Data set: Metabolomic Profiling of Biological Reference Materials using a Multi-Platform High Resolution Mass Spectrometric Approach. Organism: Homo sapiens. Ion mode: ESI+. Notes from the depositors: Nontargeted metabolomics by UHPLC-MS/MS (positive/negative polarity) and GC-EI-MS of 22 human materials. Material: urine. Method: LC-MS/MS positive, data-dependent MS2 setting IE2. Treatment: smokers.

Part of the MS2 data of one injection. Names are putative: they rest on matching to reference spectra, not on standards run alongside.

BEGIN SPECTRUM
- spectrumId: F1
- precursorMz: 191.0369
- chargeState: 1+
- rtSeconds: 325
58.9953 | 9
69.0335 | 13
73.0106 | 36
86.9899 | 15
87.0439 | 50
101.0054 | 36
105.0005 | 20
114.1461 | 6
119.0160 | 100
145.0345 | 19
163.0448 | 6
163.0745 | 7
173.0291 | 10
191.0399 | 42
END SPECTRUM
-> The ion is C7H11O4S+.
Peak assignments: 58.9953 C2H3S+; 69.0335 C4H5O+; 73.0106 C3H5S+; 86.9899 C3H3OS+; 87.0439 C4H7O2+; 101.0054 C4H5OS+ (loss of C3H6O3); 105.0005 C3H5O2S+ (loss of C4H6O2); 119.0160 C4H7O2S+ (loss of C3H4O2)

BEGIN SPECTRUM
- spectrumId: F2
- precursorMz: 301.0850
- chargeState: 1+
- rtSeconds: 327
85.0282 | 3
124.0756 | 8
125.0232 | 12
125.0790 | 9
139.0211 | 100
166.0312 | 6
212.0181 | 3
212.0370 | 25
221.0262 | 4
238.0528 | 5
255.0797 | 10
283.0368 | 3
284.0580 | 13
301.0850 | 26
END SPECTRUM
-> Ion C12H17N2O5S+, likely [M+H]+ of C12H16N2O5S; structure open.
Peak assignments: 124.0756 C7H10NO+; 125.0232 C6H5O3+; 139.0211 C7H7OS+; 166.0312 C8H8NOS+; 212.0370 C9H10NO3S+ (loss of C3H7NO2); 221.0262 C11H9O3S+ (loss of CH8N2O2); 238.0528 C11H12NO3S+ (loss of CH5NO2); 255.0797 C11H15N2O3S+ (loss of CH2O2); 284.0580 C12H14NO5S+ (loss of NH3); 301.0850 precursor

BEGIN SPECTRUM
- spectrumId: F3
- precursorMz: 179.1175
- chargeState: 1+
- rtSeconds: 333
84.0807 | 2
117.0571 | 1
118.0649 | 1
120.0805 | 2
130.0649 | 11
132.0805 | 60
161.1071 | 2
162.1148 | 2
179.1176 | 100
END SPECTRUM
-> The ion is C10H15N2O+. Class: Pyridines and derivatives.
Peak assignments: 130.0649 C9H8N+ (loss of CH7NO); 132.0805 C9H10N+ (loss of CH5NO); 179.1176 precursor

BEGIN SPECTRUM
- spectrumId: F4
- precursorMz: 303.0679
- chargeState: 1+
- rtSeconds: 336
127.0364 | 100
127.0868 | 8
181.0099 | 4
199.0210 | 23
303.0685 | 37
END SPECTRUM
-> Ion C10H16NaO9+, likely [M+Na]+ of C10H16O9; structure open.
Candidates for C10H16O9 [M+Na]+, with the chance of each: 13% CC(COC1OC(C(=O)O)C(O)C(O)C1O)C(=O)O; 10% CC(CC(=O)O)OC1OC(C(=O)O)C(O)C(O)C1O; 5% O=C(O)CCCOC1OC(C(=O)O)C(O)C(O)C1O; 72% something else
Peak assignments: 127.0364 C4H8NaO3+; 199.0210 C6H8NaO6+; 303.0685 precursor

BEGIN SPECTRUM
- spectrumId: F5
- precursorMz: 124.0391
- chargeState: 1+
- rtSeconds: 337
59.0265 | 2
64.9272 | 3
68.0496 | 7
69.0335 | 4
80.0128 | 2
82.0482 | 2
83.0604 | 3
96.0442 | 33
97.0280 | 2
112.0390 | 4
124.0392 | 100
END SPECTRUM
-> The ion is C6H6NO2+.
Peak assignments: 68.0496 C4H6N+ (loss of C2O2); 69.0335 C4H5O+ (loss of C2HNO); 80.0128 C4H2NO+ (loss of C2H4O); 96.0442 C5H6NO+ (loss of CO); 97.0280 C5H5O2+ (loss of HCN); 124.0392 precursor

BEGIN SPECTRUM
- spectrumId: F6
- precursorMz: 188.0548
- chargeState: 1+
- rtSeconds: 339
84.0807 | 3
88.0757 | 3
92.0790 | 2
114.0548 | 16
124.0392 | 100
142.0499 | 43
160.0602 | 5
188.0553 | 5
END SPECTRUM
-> Ion C7H10NO5+, likely [M+H]+ of C7H9NO5; structure open. Class: Carboxylic acids and derivatives.
Peak assignments: 114.0548 C5H8NO2+ (loss of C2H2O3); 124.0392 C6H6NO2+ (loss of CH2O2 + H2O); 142.0499 C6H8NO3+ (loss of CH2O2); 160.0602 C6H10NO4+ (loss of CO); 188.0553 precursor

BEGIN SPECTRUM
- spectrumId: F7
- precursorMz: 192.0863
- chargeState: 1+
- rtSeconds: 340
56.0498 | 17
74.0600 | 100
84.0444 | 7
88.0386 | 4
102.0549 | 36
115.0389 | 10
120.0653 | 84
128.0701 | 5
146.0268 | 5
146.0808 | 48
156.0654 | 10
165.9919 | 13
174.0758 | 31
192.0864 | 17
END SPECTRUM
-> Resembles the [M+H]+ spectrum of 2 -(Butylamido)-4-hydroxybutanoic acid (CCCC(=O)NC(CCO)C(=O)O, m/z 190.1074); the precursor differs by +O -CH2. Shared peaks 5, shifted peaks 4. That gives C7H13NO5 ([M+H]+). The scaffold is a hypothesis.
Peak assignments: 56.0498 C3H6N+; 74.0600 C3H8NO+; 84.0444 C4H6NO+; 102.0549 C4H8NO2+ (loss of C3H6O3); 120.0653 C4H10NO3+ (loss of C3H4O2); 128.0701 C6H10NO2+ (loss of CH2O2 + H2O); 146.0808 C6H12NO3+ (loss of CH2O2); 156.0654 C7H10NO3+ (loss of 2 H2O); 174.0758 C7H12NO4+ (loss of H2O); 192.0864 precursor

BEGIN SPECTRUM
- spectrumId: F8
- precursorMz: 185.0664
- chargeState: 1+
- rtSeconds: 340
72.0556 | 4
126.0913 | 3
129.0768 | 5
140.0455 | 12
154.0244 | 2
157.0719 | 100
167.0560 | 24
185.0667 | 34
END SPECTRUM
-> The ion is C6H9N4O3+. Class: Diazines.
Peak assignments: 129.0768 C4H9N4O+ (loss of C2O2); 140.0455 C5H6N3O2+ (loss of CH3NO); 157.0719 C5H9N4O2+ (loss of CO); 167.0560 C6H7N4O2+ (loss of H2O); 185.0667 precursor

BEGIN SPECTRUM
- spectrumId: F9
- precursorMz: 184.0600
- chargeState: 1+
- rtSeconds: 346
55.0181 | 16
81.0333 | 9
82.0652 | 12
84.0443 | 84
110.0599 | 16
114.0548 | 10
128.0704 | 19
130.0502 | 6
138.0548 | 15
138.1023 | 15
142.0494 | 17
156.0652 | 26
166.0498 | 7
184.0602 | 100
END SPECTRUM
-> The ion is C8H10NO4+.
Peak assignments: 55.0181 C3H3O+; 81.0333 C5H5O+; 82.0652 C5H8N+; 84.0443 C4H6NO+; 110.0599 C6H8NO+ (loss of C2H2O3); 114.0548 C5H8NO2+ (loss of C3H2O2); 128.0704 C6H10NO2+ (loss of C2O2); 130.0502 C5H8NO3+ (loss of C3H2O); 138.0548 C7H8NO2+ (loss of CH2O2); 142.0494 C6H8NO3+ (loss of C2H2O); 156.0652 C7H10NO3+ (loss of CO); 166.0498 C8H8NO3+ (loss of H2O); 184.0602 precursor

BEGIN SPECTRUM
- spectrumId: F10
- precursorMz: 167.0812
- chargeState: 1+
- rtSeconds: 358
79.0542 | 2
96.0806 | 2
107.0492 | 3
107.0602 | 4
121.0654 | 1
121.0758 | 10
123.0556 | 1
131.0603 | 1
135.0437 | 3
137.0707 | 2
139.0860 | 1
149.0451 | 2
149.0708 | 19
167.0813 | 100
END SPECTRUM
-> The ion is C8H11N2O2+. Class: Diazines.
Peak assignments: 79.0542 C6H7+ (loss of C2H4N2O2); 96.0806 C6H10N+ (loss of C2HNO2); 107.0492 C7H7O+ (loss of CH4N2O); 107.0602 C6H7N2+ (loss of C2H4O2); 121.0758 C7H9N2+ (loss of CH2O2); 123.0556 C6H7N2O+ (loss of C2H4O); 131.0603 C8H7N2+ (loss of 2 H2O); 137.0707 C7H9N2O+ (loss of CH2O); 139.0860 C7H11N2O+ (loss of CO); 149.0708 C8H9N2O+ (loss of H2O); 167.0813 precursor

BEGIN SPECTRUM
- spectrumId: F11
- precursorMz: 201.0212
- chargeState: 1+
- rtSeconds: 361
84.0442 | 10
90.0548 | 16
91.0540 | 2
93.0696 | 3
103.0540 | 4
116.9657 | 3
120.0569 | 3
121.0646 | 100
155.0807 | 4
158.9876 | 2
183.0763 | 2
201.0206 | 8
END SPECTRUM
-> The ion is C8H9O4S+. Another ion of the same compound would help confirm this.
Peak assignments: 103.0540 C8H7+ (loss of H2O4S); 121.0646 C8H9O+ (loss of SO3); 201.0206 precursor

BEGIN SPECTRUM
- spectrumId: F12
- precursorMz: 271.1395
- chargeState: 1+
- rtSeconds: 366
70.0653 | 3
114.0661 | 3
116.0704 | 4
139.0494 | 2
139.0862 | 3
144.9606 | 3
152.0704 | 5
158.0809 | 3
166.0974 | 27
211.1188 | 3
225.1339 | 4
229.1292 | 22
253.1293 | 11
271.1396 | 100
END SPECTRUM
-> Ion C11H19N4O4+, likely [M+H]+ of C11H18N4O4; structure open. Class: Carboxylic acids and derivatives.
Candidates for C11H18N4O4 [M+H]+, with the chance of each: 20% CC(=O)NC(CCCN=C1NC(=O)C(C)N1)C(=O)O (in silico); 80% something else
Peak assignments: 70.0653 C4H8N+; 114.0661 C4H8N3O+; 116.0704 C5H10NO2+; 139.0494 C6H7N2O2+; 139.0862 C7H11N2O+; 152.0704 C8H10NO2+; 158.0809 C7H12NO3+; 166.0974 C8H12N3O+; 211.1188 C9H15N4O2+ (loss of C2H4O2); 225.1339 C10H17N4O2+ (loss of CH2O2); 229.1292 C9H17N4O3+ (loss of C2H2O); 253.1293 C11H17N4O3+ (loss of H2O); 271.1396 precursor

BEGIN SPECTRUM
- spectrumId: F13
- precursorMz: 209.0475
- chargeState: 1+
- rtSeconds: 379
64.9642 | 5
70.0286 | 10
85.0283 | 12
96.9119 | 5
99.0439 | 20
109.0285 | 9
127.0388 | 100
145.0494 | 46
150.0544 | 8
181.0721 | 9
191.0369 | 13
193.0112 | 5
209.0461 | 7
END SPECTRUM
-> Ion formula probably C7H13O5S+.
Peak assignments: 85.0283 C4H5O2+; 99.0439 C5H7O2+; 109.0285 C6H5O2+; 127.0388 C6H7O3+ (loss of CH6O2S); 145.0494 C6H9O4+ (loss of CH4OS); 191.0369 C7H11O4S+ (loss of H2O); 209.0461 precursor

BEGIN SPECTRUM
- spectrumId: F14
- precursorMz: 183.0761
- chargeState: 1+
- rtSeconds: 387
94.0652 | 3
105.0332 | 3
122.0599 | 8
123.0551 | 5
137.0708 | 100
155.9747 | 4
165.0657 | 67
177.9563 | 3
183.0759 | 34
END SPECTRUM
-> The ion is C8H11N2O3+.
Peak assignments: 122.0599 C7H8NO+ (loss of CH3NO2); 123.0551 C6H7N2O+ (loss of C2H4O2); 137.0708 C7H9N2O+ (loss of CH2O2); 165.0657 C8H9N2O2+ (loss of H2O); 183.0759 precursor

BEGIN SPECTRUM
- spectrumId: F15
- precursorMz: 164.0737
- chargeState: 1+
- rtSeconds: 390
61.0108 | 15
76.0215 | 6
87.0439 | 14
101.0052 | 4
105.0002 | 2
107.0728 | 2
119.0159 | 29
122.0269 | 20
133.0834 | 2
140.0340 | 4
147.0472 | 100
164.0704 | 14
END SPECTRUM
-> The ion is C6H14NO2S+. Class: Carboxylic acids and derivatives.
Peak assignments: 61.0108 C2H5S+; 76.0215 C2H6NS+ (loss of C4H8O2); 87.0439 C4H7O2+ (loss of C2H7NS); 119.0159 C4H7O2S+ (loss of C2H7N); 122.0269 C3H8NO2S+ (loss of C3H6); 147.0472 C6H11O2S+ (loss of NH3)

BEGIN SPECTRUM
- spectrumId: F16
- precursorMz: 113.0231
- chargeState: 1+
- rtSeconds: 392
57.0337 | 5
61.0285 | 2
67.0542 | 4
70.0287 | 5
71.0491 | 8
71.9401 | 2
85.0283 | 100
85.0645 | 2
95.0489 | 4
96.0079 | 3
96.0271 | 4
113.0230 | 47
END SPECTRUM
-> The ion is C5H5O3+.
Candidates for C5H6O4 [M+H-H2O]+, with the chance of each: 28% Itaconic acid, C=C(CC(=O)O)C(=O)O; 6% Acetylpyruvic acid, CC(=O)CC(=O)C(=O)O; 66% something else
Peak assignments: 57.0337 C3H5O+ (loss of C2O2); 85.0283 C4H5O2+ (loss of CO); 113.0230 precursor

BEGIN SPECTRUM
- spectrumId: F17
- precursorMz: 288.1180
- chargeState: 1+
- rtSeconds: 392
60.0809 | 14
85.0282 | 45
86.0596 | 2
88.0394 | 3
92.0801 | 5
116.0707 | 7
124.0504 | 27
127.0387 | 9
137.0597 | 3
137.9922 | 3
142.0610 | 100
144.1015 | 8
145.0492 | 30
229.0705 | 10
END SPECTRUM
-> Ion C11H18N3O6+, likely [M+H]+ of C11H17N3O6; structure open.
Peak assignments: 60.0809 C3H10N+; 85.0282 C4H5O2+; 116.0707 C5H10NO2+; 124.0504 C5H6N3O+; 127.0387 C6H7O3+; 142.0610 C5H8N3O2+; 144.1015 C7H14NO2+; 145.0492 C6H9O4+; 229.0705 C10H13O6+ (loss of CH5N3)

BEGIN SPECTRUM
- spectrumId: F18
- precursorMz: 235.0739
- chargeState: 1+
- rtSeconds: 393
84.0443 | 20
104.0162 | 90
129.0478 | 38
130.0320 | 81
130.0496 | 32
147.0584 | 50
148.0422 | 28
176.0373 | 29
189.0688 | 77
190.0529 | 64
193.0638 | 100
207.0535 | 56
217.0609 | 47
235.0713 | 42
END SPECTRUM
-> Ion C8H15N2O4S+, likely [M+H]+ of C8H14N2O4S; structure open. Class: Carboxylic acids and derivatives.
Candidates for C8H14N2O4S [M+H]+, with the chance of each: 29% N-Acetyl-S-(2-carbamoylethyl)-cysteine, CC(=O)NC(CSCCC(N)=O)C(=O)O; 71% something else
Peak assignments: 84.0443 C4H6NO+; 104.0162 C3H6NOS+; 129.0478 C5H9N2S+; 130.0320 C5H8NOS+; 130.0496 C5H8NO3+; 147.0584 C5H11N2OS+ (loss of C3H4O3); 148.0422 C5H10NO2S+ (loss of C3H5NO2); 176.0373 C6H10NO3S+ (loss of C2H5NO); 189.0688 C7H13N2O2S+ (loss of CH2O2); 190.0529 C7H12NO3S+ (loss of CH3NO); 193.0638 C6H13N2O3S+ (loss of C2H2O)

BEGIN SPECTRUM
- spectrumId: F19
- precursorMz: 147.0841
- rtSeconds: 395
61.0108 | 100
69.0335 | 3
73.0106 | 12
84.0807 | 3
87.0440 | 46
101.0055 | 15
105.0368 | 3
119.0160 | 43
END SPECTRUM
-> No confident match or formula.

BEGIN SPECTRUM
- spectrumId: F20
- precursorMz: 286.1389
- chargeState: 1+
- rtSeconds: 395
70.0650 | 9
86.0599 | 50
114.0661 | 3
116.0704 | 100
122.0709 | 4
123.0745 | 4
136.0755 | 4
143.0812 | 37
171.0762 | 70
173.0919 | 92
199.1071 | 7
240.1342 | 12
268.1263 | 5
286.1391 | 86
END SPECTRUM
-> Ion C12H20N3O5+, likely [M+H]+ of C12H19N3O5; structure open.
Candidates, with the chance of each: 6% CC=C(NC(=O)C(N)CO)C(=O)N1CCCC1C(=O)O as [M+H]+ (in silico); 6% Ser-Thr-Pro, CC(O)C(NC(=O)C(N)CO)C(=O)N1CCCC1C(=O)O as [M+H-H2O]+; 88% something else
Peak assignments: 70.0650 C4H8N+; 86.0599 C4H8NO+; 116.0704 C5H10NO2+; 143.0812 C6H11N2O2+; 171.0762 C7H11N2O3+; 173.0919 C7H13N2O3+; 199.1071 C9H15N2O3+ (loss of C3H5NO2); 240.1342 C11H18N3O3+ (loss of CH2O2); 286.1391 precursor

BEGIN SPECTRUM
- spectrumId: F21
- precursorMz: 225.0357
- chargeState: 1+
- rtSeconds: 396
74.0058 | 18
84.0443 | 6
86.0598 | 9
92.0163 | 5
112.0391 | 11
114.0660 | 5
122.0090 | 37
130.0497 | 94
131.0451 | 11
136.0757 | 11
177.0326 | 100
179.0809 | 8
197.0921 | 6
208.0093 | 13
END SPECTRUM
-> Ion C6H13N2O3S2+; neutral C6H12N2O3S2, RDBE 2; structure open.
Peak assignments: 74.0058 C2H4NS+; 84.0443 C4H6NO+; 86.0598 C4H8NO+; 92.0163 C2H6NOS+; 112.0391 C5H6NO2+; 122.0090 C3H8NS2+; 130.0497 C5H8NO3+ (loss of CH5NS2); 131.0451 C4H7N2O3+ (loss of C2H6S2); 177.0326 C5H9N2O3S+ (loss of CH4S); 208.0093 C6H10NO3S2+ (loss of NH3)

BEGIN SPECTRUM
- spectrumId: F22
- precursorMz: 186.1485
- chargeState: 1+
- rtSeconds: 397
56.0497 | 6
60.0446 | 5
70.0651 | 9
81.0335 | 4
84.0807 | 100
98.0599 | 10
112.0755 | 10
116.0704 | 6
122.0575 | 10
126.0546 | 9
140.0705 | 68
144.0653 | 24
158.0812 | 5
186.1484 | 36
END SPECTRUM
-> The ion is C10H20NO2+.
Peak assignments: 56.0497 C3H6N+; 60.0446 C2H6NO+; 70.0651 C4H8N+; 81.0335 C5H5O+; 84.0807 C5H10N+; 98.0599 C5H8NO+ (loss of C5H12O); 112.0755 C6H10NO+ (loss of C4H10O); 116.0704 C5H10NO2+ (loss of C5H10); 186.1484 precursor

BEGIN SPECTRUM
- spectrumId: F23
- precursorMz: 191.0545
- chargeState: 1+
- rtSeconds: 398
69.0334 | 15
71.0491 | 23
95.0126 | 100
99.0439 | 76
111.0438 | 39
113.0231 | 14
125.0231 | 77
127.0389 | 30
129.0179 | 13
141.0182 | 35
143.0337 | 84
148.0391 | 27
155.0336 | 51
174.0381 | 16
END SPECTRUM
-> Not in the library, but it fragments like Ascorbic acid (O=C1OC(C(O)CO)C(O)=C1O) offset by +14.0157 = +CH2. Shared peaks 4, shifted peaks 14. Ion C7H11O6+, neutral C7H10O6. Probably one more CH2 (methylated form or homolog); the site is not known. The formula is firmer than the structure.
Peak assignments: 69.0334 C4H5O+; 71.0491 C4H7O+; 95.0126 C5H3O2+ (loss of C2H8O4); 99.0439 C5H7O2+ (loss of C2H4O4); 111.0438 C6H7O2+ (loss of CH4O4); 113.0231 C5H5O3+ (loss of C2H6O3); 125.0231 C6H5O3+ (loss of CH6O3); 127.0389 C6H7O3+ (loss of CH2O2 + H2O); 129.0179 C5H5O4+ (loss of C2H6O2); 141.0182 C6H5O4+ (loss of CH6O2); 143.0337 C6H7O4+ (loss of CH4O2); 155.0336 C7H7O4+ (loss of 2 H2O)

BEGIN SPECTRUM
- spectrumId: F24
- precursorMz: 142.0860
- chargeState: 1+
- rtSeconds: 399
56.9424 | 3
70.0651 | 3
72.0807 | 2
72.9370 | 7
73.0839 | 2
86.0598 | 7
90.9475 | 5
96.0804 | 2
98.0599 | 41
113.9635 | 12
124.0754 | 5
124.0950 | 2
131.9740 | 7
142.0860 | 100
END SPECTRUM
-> The ion is C7H12NO2+.
Peak assignments: 70.0651 C4H8N+ (loss of C3H4O2); 72.0807 C4H10N+ (loss of C3H2O2); 86.0598 C4H8NO+ (loss of C3H4O); 96.0804 C6H10N+ (loss of CH2O2); 98.0599 C5H8NO+ (loss of C2H4O); 124.0754 C7H10NO+ (loss of H2O); 142.0860 precursor

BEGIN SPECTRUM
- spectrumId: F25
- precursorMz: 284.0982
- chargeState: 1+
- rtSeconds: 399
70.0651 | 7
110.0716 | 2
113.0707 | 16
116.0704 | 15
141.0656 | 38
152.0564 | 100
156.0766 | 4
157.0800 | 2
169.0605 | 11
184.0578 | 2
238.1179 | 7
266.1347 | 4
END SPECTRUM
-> Ion C10H14N5O5+, likely [M+H]+ of C10H13N5O5; structure open.
Candidates for C10H13N5O5 [M+H]+, with the chance of each: 19% Guanosine, Nc1nc2c(ncn2C2OC(CO)C(O)C2O)c(=O)[nH]1; 3% Crotonoside, Nc1nc(O)nc2c1ncn2C1OC(CO)C(O)C1O; 78% something else
Peak assignments: 70.0651 C4H8N+; 113.0707 C5H9N2O+; 116.0704 C5H10NO2+; 141.0656 C6H9N2O2+; 152.0564 C5H6N5O+; 169.0605 C7H9N2O3+

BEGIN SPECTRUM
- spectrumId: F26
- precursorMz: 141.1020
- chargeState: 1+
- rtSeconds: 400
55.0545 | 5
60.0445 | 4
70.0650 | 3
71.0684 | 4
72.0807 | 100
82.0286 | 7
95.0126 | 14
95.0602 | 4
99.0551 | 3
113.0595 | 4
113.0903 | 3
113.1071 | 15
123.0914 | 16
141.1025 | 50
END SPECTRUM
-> The ion is C7H13N2O+.
Peak assignments: 55.0545 C4H7+ (loss of C3H6N2O); 72.0807 C4H10N+ (loss of C3H3NO); 82.0286 C4H4NO+ (loss of C3H9N); 113.1071 C6H13N2+ (loss of CO); 123.0914 C7H11N2+ (loss of H2O); 141.1025 precursor

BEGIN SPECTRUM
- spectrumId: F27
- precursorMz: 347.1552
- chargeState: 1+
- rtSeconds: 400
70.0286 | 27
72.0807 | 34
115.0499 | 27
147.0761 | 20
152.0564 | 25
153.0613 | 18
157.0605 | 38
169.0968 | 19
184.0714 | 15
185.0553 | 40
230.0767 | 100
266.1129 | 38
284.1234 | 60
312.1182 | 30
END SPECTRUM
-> Ion C13H23N4O7+, likely [M+H]+ of C13H22N4O7; structure open.
Peak assignments: 70.0286 C3H4NO+; 72.0807 C4H10N+; 115.0499 C4H7N2O2+; 147.0761 C5H11N2O3+; 157.0605 C6H9N2O3+; 169.0968 C8H13N2O2+; 184.0714 C7H10N3O3+; 185.0553 C7H9N2O4+; 230.0767 C8H12N3O5+; 266.1129 C12H16N3O4+ (loss of CH7NO3); 284.1234 C12H18N3O5+ (loss of CH5NO2); 312.1182 C13H18N3O6+ (loss of H2O + NH3)

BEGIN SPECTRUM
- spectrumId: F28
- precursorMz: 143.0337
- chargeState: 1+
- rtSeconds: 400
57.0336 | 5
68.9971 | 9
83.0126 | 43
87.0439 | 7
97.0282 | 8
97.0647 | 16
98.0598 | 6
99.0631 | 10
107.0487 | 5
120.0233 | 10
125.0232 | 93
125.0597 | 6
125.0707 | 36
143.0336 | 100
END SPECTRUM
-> Ion C6H7O4+, likely [M+H]+ of C6H6O4; structure open.
Peak assignments: 57.0336 C3H5O+ (loss of C3H2O3); 68.9971 C3HO2+ (loss of C3H6O2); 83.0126 C4H3O2+ (loss of C2H4O2); 87.0439 C4H7O2+ (loss of C2O2); 97.0282 C5H5O2+ (loss of CH2O2); 125.0232 C6H5O3+ (loss of H2O); 143.0336 precursor

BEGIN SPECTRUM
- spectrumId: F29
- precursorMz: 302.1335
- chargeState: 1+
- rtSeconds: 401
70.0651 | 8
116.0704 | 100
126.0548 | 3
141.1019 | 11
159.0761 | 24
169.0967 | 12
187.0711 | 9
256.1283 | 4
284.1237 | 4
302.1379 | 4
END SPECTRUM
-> Ion C12H20N3O6+, likely [M+H]+ of C12H19N3O6; structure open.
Candidates for C12H19N3O6 [M+H]+, with the chance of each: 29% Asp-Ala-Pro, CC(NC(=O)C(N)CC(=O)O)C(=O)N1CCCC1C(=O)O; 5% Ala-Asp-Pro, CC(N)C(=O)NC(CC(=O)O)C(=O)N1CCCC1C(=O)O; 66% something else
Peak assignments: 70.0651 C4H8N+; 116.0704 C5H10NO2+; 141.1019 C7H13N2O+; 159.0761 C6H11N2O3+; 169.0967 C8H13N2O2+; 187.0711 C7H11N2O4+

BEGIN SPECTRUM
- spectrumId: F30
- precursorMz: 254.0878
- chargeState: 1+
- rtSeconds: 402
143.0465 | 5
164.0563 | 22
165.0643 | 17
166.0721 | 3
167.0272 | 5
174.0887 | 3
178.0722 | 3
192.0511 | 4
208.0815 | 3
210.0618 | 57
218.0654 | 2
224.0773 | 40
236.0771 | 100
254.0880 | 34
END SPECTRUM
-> Ion C9H12N5O4+, likely [M+H]+ of C9H11N5O4; structure open. Class: Pteridines and derivatives.
Candidates for C9H11N5O4 [M+H]+, with the chance of each: 36% Hydroxysepiapterin, Nc1nc(=O)c2c([nH]1)NCC(C(=O)C(O)CO)=N2; 3% 2-amino-6-(1,1,2-trihydroxypropyl)-3H-pteridin-4-one, CC(O)C(O)(O)c1cnc2nc(N)[nH]c(=O)c2n1; 61% something else
Peak assignments: 164.0563 C6H6N5O+ (loss of C3H6O3); 165.0643 C6H7N5O+•; 192.0511 C7H6N5O2+ (loss of C2H6O2); 210.0618 C7H8N5O3+ (loss of C2H4O); 224.0773 C8H10N5O3+ (loss of CH2O); 236.0771 C9H10N5O3+ (loss of H2O); 254.0880 precursor

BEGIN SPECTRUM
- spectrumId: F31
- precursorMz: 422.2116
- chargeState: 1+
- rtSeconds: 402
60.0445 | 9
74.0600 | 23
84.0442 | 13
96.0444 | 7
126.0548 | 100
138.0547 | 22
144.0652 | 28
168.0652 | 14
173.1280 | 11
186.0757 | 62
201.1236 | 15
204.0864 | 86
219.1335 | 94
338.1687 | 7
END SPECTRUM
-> Ion C17H32N3O9+, likely [M+H]+ of C17H31N3O9; structure open. Class: Organooxygen compounds.
Candidates for C17H31N3O9 [M+H]+, with the chance of each: 17% CC(=O)NC1C(OC(C)C(N)C(=O)NC(C(=O)O)C(C)C)OC(CO)C(O)C1O (in silico); 83% something else
Peak assignments: 60.0445 C2H6NO+; 74.0600 C3H8NO+; 84.0442 C4H6NO+; 96.0444 C5H6NO+; 126.0548 C6H8NO2+; 138.0547 C7H8NO2+; 144.0652 C6H10NO3+; 168.0652 C8H10NO3+; 173.1280 C8H17N2O2+; 186.0757 C8H12NO4+; 201.1236 C9H17N2O3+; 204.0864 C8H14NO5+; 219.1335 C9H19N2O4+

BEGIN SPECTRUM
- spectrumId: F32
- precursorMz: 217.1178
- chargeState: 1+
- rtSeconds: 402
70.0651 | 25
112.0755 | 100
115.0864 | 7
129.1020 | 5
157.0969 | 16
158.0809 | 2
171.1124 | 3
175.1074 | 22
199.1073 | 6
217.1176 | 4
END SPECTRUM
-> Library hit: 2,5-Bis(acetylamino)pentanoic acid; C9H16N2O4; [M+H]+; CC(=O)NCCCC(NC(C)=O)C(=O)O. Belongs to Organic acids and derivatives > Carboxylic acids and derivatives.
Peak assignments: 70.0651 C4H8N+; 112.0755 C6H10NO+; 115.0864 C5H11N2O+; 129.1020 C6H13N2O+ (loss of C3H4O3); 157.0969 C7H13N2O2+ (loss of C2H4O2); 158.0809 C7H12NO3+ (loss of C2H5NO); 171.1124 C8H15N2O2+ (loss of CH2O2); 175.1074 C7H15N2O3+ (loss of C2H2O); 199.1073 C9H15N2O3+ (loss of H2O); 217.1176 precursor

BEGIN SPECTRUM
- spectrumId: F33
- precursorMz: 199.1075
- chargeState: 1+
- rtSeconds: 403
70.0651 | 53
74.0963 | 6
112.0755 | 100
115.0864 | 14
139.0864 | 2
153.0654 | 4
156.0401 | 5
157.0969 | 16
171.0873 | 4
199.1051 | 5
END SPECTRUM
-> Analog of 2,5-Bis(acetylamino)pentanoic acid (CC(=O)NCCCC(NC(C)=O)C(=O)O); mass difference -18.0106, -H2O. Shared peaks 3, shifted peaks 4. That gives C9H15N2O3+. Treat the relationship as a lead only.
Peak assignments: 70.0651 C4H8N+; 112.0755 C6H10NO+ (loss of C3H5NO2); 115.0864 C5H11N2O+ (loss of C4H4O2); 139.0864 C7H11N2O+ (loss of C2H4O2); 153.0654 C7H9N2O2+ (loss of C2H6O); 157.0969 C7H13N2O2+ (loss of C2H2O); 199.1051 precursor
